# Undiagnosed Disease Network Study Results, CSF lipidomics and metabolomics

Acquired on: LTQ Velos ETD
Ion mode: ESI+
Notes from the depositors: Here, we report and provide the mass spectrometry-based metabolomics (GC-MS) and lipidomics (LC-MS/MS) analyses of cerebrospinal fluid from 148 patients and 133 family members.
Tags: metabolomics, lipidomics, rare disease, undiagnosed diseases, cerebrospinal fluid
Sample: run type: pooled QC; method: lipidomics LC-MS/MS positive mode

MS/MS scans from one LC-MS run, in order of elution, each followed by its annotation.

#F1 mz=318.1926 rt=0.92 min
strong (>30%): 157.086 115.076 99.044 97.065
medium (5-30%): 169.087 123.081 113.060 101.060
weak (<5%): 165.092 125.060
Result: Likely formula C15H24O6 ([M+NH4]+, ion C15H28NO6+).
Assigned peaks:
  169.087 C9H13O3+
  165.092 C10H13O2+
  157.086 C8H13O3+
  125.060 C7H9O2+
  123.081 C8H11O+
  115.076 C6H11O2+
  113.060 C6H9O2+
  101.060 C5H9O2+
  99.044 C5H7O2+
  97.065 C6H9O+

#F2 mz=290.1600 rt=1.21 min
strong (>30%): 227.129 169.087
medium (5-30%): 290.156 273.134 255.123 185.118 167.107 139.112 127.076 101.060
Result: The ion is C13H24NO6+.
Assigned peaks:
  273.134 C13H21O6+ (loss of NH3)
  255.123 C13H19O5+ (loss of H2O + NH3)
  227.129 C12H19O4+ (loss of CH5NO2)
  185.118 C10H17O3+
  169.087 C9H13O3+
  167.107 C10H15O2+
  139.112 C9H15O+
  127.076 C7H11O2+
  101.060 C5H9O2+

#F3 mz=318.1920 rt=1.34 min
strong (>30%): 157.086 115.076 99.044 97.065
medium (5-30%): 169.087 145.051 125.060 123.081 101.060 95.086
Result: Likely formula C15H24O6 ([M+NH4]+, ion C15H28NO6+).
Assigned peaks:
  169.087 C9H13O3+
  157.086 C8H13O3+
  145.051 C6H9O4+
  125.060 C7H9O2+
  123.081 C8H11O+
  115.076 C6H11O2+
  101.060 C5H9O2+
  99.044 C5H7O2+
  97.065 C6H9O+
  95.086 C7H11+

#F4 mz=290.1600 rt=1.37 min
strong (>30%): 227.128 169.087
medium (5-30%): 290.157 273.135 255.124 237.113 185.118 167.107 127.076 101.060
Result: Likely formula C13H20O6 ([M+NH4]+, ion C13H24NO6+).
Chance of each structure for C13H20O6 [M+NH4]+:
  6,8-dioxotridecanedioic acid, O=C(O)CCCCC(=O)CC(=O)CCCCC(=O)O (0.05)
  CCC1CC(=O)OC(C)CC(=O)OC(C)CC(=O)O1 (0.03)
  CC(C)(CC(=O)CC(=O)CC(C)(C)C(=O)O)C(=O)O (in silico) (0.03)
  other (0.89)
Assigned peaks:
  273.135 C13H21O6+ (loss of NH3)
  255.124 C13H19O5+ (loss of H2O + NH3)
  237.113 C13H17O4+ (loss of 2 H2O + NH3)
  227.128 C12H19O4+ (loss of CH5NO2)
  185.118 C10H17O3+
  169.087 C9H13O3+
  167.107 C10H15O2+
  127.076 C7H11O2+
  101.060 C5H9O2+

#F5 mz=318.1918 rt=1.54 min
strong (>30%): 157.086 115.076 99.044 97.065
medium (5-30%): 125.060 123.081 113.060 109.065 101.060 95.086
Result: Likely formula C15H24O6 ([M+NH4]+, ion C15H28NO6+).
Assigned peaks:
  157.086 C8H13O3+
  125.060 C7H9O2+
  123.081 C8H11O+
  115.076 C6H11O2+
  113.060 C6H9O2+
  109.065 C7H9O+
  101.060 C5H9O2+
  99.044 C5H7O2+
  97.065 C6H9O+
  95.086 C7H11+

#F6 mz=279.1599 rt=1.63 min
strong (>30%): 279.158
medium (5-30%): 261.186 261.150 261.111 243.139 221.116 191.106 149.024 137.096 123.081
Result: Likely formula C16H22O4 ([M+H]+, ion C16H23O4+).
Chance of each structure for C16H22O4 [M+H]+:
  Dibutyl phthalate, CCCCOC(=O)c1ccccc1C(=O)OCCCC (0.16)
  other (0.84)
Assigned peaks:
  279.158 C16H23O4+ precursor
  261.150 C16H21O3+ (loss of H2O)
  243.139 C16H19O2+ (loss of 2 H2O)
  149.024 C8H5O3+
  137.096 C9H13O+
  123.081 C8H11O+

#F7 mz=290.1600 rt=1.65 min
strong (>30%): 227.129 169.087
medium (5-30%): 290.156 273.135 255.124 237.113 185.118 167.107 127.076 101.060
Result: The ion is C13H24NO6+.
Assigned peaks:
  273.135 C13H21O6+ (loss of NH3)
  255.124 C13H19O5+ (loss of H2O + NH3)
  237.113 C13H17O4+ (loss of 2 H2O + NH3)
  227.129 C12H19O4+ (loss of CH5NO2)
  185.118 C10H17O3+
  169.087 C9H13O3+
  167.107 C10H15O2+
  127.076 C7H11O2+
  101.060 C5H9O2+

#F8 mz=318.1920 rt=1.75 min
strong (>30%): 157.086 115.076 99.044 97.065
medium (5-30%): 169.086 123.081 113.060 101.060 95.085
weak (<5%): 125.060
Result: Likely formula C15H24O6 ([M+NH4]+, ion C15H28NO6+).
Assigned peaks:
  169.086 C9H13O3+
  157.086 C8H13O3+
  125.060 C7H9O2+
  123.081 C8H11O+
  115.076 C6H11O2+
  113.060 C6H9O2+
  101.060 C5H9O2+
  99.044 C5H7O2+
  97.065 C6H9O+
  95.085 C7H11+

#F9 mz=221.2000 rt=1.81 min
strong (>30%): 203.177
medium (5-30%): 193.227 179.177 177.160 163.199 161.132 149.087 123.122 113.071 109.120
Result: No annotation.

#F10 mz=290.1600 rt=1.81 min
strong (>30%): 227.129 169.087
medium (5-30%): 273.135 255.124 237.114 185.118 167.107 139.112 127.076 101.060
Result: The ion is C13H24NO6+.
Assigned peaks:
  273.135 C13H21O6+ (loss of NH3)
  255.124 C13H19O5+ (loss of H2O + NH3)
  237.114 C13H17O4+ (loss of 2 H2O + NH3)
  227.129 C12H19O4+ (loss of CH5NO2)
  185.118 C10H17O3+
  169.087 C9H13O3+
  167.107 C10H15O2+
  139.112 C9H15O+
  127.076 C7H11O2+
  101.060 C5H9O2+

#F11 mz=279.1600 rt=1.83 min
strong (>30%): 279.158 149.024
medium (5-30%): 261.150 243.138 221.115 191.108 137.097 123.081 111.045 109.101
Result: Likely formula C16H22O4 ([M+H]+, ion C16H23O4+).
Chance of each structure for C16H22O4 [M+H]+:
  Dibutyl phthalate, CCCCOC(=O)c1ccccc1C(=O)OCCCC (0.14)
  3-[8-(2-oxooxolan-3-ylidene)octylidene]oxolan-2-one, O=C1OCCC1=CCCCCCCC=C1CCOC1=O (0.03)
  other (0.83)
Assigned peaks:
  279.158 C16H23O4+ precursor
  261.150 C16H21O3+ (loss of H2O)
  243.138 C16H19O2+ (loss of 2 H2O)
  191.108 C12H15O2+ (loss of C4H8O2)
  149.024 C8H5O3+
  137.097 C9H13O+
  123.081 C8H11O+
  111.045 C6H7O2+
  109.101 C8H13+

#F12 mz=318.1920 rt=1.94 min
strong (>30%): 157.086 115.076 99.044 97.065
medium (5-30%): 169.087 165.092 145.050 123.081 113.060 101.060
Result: Likely formula C15H24O6 ([M+NH4]+, ion C15H28NO6+).
Assigned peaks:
  169.087 C9H13O3+
  165.092 C10H13O2+
  157.086 C8H13O3+
  145.050 C6H9O4+
  123.081 C8H11O+
  115.076 C6H11O2+
  113.060 C6H9O2+
  101.060 C5H9O2+
  99.044 C5H7O2+
  97.065 C6H9O+

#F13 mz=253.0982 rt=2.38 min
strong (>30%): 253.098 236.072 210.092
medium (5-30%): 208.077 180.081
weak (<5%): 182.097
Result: Likely formula C15H12N2O2 ([M+H]+, ion C15H13N2O2+). Class: Benzazepines.
Assigned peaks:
  253.098 C15H13N2O2+ precursor
  236.072 C15H10NO2+ (loss of NH3)
  210.092 C14H12NO+ (loss of HNCO)
  208.077 C14H10NO+ (loss of CH3NO)
  180.081 C13H10N+ (loss of C2H3NO2)

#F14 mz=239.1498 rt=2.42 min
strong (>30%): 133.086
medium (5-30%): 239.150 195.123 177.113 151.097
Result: C10H22O6, seen as [M+H]+; assigned to pentaethylene glycol, OCCOCCOCCOCCOCCO. Class: Organooxygen compounds.
Chance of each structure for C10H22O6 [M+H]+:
  pentaethylene glycol, OCCOCCOCCOCCOCCO (0.93)
  other (0.07)
Assigned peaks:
  239.150 C10H23O6+ precursor
  195.123 C8H19O5+ (loss of C2H4O)
  177.113 C8H17O4+ from *CCOCCOCCOCCO
  151.097 C6H15O4+ from *OCCOCCOCCO
  133.086 C6H13O3+ from *CCOCCOCCO

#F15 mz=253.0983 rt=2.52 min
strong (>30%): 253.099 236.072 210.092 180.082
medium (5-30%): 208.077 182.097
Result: Likely formula C15H12N2O2 ([M+H]+, ion C15H13N2O2+). Class: Benzazepines.
Assigned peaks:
  253.099 C15H13N2O2+ precursor
  236.072 C15H10NO2+ (loss of NH3)
  210.092 C14H12NO+ (loss of HNCO)
  208.077 C14H10NO+ (loss of CH3NO)
  182.097 C13H12N+ (loss of C2HNO2)
  180.082 C13H10N+ (loss of C2H3NO2)

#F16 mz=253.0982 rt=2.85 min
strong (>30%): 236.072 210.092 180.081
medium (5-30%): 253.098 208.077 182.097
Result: Likely formula C15H12N2O2 ([M+H]+, ion C15H13N2O2+). Class: Benzazepines.
Assigned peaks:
  253.098 C15H13N2O2+ precursor
  236.072 C15H10NO2+ (loss of NH3)
  210.092 C14H12NO+ (loss of HNCO)
  208.077 C14H10NO+ (loss of CH3NO)
  182.097 C13H12N+ (loss of C2HNO2)
  180.081 C13H10N+ (loss of C2H3NO2)

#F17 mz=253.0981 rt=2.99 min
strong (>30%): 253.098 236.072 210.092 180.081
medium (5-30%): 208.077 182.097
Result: The ion is C15H13N2O2+. Class: Benzazepines.
Assigned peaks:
  253.098 C15H13N2O2+ precursor
  236.072 C15H10NO2+ (loss of NH3)
  210.092 C14H12NO+ (loss of HNCO)
  208.077 C14H10NO+ (loss of CH3NO)
  182.097 C13H12N+ (loss of C2HNO2)
  180.081 C13H10N+ (loss of C2H3NO2)

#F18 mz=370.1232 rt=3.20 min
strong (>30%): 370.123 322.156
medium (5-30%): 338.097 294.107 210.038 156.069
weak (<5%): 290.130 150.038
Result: C19H20N3O3S+ fits the precursor and fragments; [M+H]+ of C19H19N3O3S. Structure not assigned.
Assigned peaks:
  370.123 C19H20N3O3S+ precursor
  338.097 C18H16N3O2S+ (loss of CH4O)
  322.156 C19H20N3O2+ (loss of OS)
  294.107 C17H16N3S+ (loss of C2H4O3)
  290.130 C18H16N3O+ (loss of CH4O2S)
  210.038 C13H8NS+
  150.038 C8H8NS+

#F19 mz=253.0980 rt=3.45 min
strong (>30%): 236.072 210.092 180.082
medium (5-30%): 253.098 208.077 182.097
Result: Likely formula C15H12N2O2 ([M+H]+, ion C15H13N2O2+). Class: Benzazepines.
Assigned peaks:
  253.098 C15H13N2O2+ precursor
  236.072 C15H10NO2+ (loss of NH3)
  210.092 C14H12NO+ (loss of HNCO)
  208.077 C14H10NO+ (loss of CH3NO)
  182.097 C13H12N+ (loss of C2HNO2)
  180.082 C13H10N+ (loss of C2H3NO2)

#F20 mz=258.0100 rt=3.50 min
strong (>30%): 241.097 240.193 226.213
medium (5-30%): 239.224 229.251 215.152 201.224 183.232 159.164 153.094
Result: No confident match or formula.

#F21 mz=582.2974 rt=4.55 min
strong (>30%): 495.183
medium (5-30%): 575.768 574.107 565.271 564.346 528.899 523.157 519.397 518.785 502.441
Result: Unknown.

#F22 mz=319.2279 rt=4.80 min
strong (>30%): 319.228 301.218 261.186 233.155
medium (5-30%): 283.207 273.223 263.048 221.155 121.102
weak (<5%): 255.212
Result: The ion is C20H31O3+.
Assigned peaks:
  319.228 C20H31O3+ precursor
  301.218 C20H29O2+ (loss of H2O)
  283.207 C20H27O+ (loss of 2 H2O)
  273.223 C19H29O+ (loss of CH2O2)
  261.186 C17H25O2+ (loss of C3H6O)
  255.212 C19H27+ (loss of CH2O2 + H2O)
  233.155 C15H21O2+ (loss of C5H10O)
  221.155 C14H21O2+ (loss of C6H10O)
  121.102 C9H13+

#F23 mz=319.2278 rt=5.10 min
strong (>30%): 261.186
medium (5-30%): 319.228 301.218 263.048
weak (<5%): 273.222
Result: The ion is C20H31O3+.
Assigned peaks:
  319.228 C20H31O3+ precursor
  301.218 C20H29O2+ (loss of H2O)
  261.186 C17H25O2+ (loss of C3H6O)

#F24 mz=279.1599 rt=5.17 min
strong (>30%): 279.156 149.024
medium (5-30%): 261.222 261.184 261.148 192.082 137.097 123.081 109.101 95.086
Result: Likely formula C16H22O4 ([M+H]+, ion C16H23O4+). Class: Benzene and substituted derivatives.
Chance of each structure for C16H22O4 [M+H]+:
  Dibutyl phthalate, CCCCOC(=O)c1ccccc1C(=O)OCCCC (0.10)
  Diisobutyl phthalate, CC(C)COC(=O)c1ccccc1C(=O)OCC(C)C (0.04)
  Octyl hydrogen phthalate, CCCCCCCCOC(=O)c1ccccc1C(=O)O (0.03)
  other (0.83)
Assigned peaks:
  149.024 C8H5O3+
  137.097 C9H13O+
  123.081 C8H11O+
  109.101 C8H13+
  95.086 C7H11+

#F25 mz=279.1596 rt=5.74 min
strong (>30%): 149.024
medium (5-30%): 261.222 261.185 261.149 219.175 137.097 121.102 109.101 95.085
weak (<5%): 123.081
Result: The ion is C16H23O4+. Class: Benzene and substituted derivatives.
Assigned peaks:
  261.149 C16H21O3+ (loss of H2O)
  149.024 C8H5O3+
  137.097 C9H13O+
  123.081 C8H11O+
  121.102 C9H13+
  109.101 C8H13+
  95.085 C7H11+

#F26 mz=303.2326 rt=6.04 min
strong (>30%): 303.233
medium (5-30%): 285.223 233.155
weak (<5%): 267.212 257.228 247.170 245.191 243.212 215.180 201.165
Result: The ion is C20H31O2+.
Assigned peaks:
  303.233 C20H31O2+ precursor
  285.223 C20H29O+ (loss of H2O)
  267.212 C20H27+ (loss of 2 H2O)
  257.228 C19H29+ (loss of CH2O2)
  247.170 C16H23O2+ (loss of C4H8)
  245.191 C17H25O+ (loss of C3H6O)
  243.212 C18H27+ (loss of C2H4O2)
  233.155 C15H21O2+ (loss of C5H10)
  215.180 C16H23+ (loss of C4H8O2)
  201.165 C15H21+

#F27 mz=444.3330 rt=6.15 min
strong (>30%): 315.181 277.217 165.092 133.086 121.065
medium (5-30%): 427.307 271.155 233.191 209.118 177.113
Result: The ion is C24H46NO6+. Class: Benzene and substituted derivatives.
Assigned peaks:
  427.307 C24H43O6+ (loss of NH3)
  315.181 C16H27O6+
  271.155 C14H23O5+
  233.191 C16H25O+
  209.118 C12H17O3+
  165.092 C10H13O2+
  121.065 C8H9O+

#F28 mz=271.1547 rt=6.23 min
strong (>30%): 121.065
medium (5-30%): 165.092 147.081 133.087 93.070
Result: The ion is C14H23O5+. Class: Phenol ethers.
Assigned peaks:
  165.092 C10H13O2+
  147.081 C10H11O+
  133.087 C6H13O3+
  121.065 C8H9O+
  93.070 C7H9+

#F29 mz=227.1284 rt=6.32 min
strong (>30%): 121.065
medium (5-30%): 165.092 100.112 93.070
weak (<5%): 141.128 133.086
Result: The ion is C12H19O4+.
Assigned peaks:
  165.092 C10H13O2+ (loss of C2H6O2)
  121.065 C8H9O+
  93.070 C7H9+

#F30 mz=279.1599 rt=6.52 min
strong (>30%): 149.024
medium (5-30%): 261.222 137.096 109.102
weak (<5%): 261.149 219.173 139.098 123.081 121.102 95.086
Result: Likely formula C16H22O4 ([M+H]+, ion C16H23O4+). Class: Benzene and substituted derivatives.
Chance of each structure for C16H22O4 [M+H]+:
  Dibutyl phthalate, CCCCOC(=O)c1ccccc1C(=O)OCCCC (0.30)
  Diisobutyl phthalate, CC(C)COC(=O)c1ccccc1C(=O)OCC(C)C (0.07)
  MEHP, CCCCC(CC)COC(=O)c1ccccc1C(=O)O (0.06)
  Octyl hydrogen phthalate, CCCCCCCCOC(=O)c1ccccc1C(=O)O (0.05)
  other (0.52)
Assigned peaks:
  261.149 C16H21O3+ (loss of H2O)
  149.024 C8H5O3+
  137.096 C9H13O+
  123.081 C8H11O+
  121.102 C9H13+
  109.102 C8H13+
  95.086 C7H11+
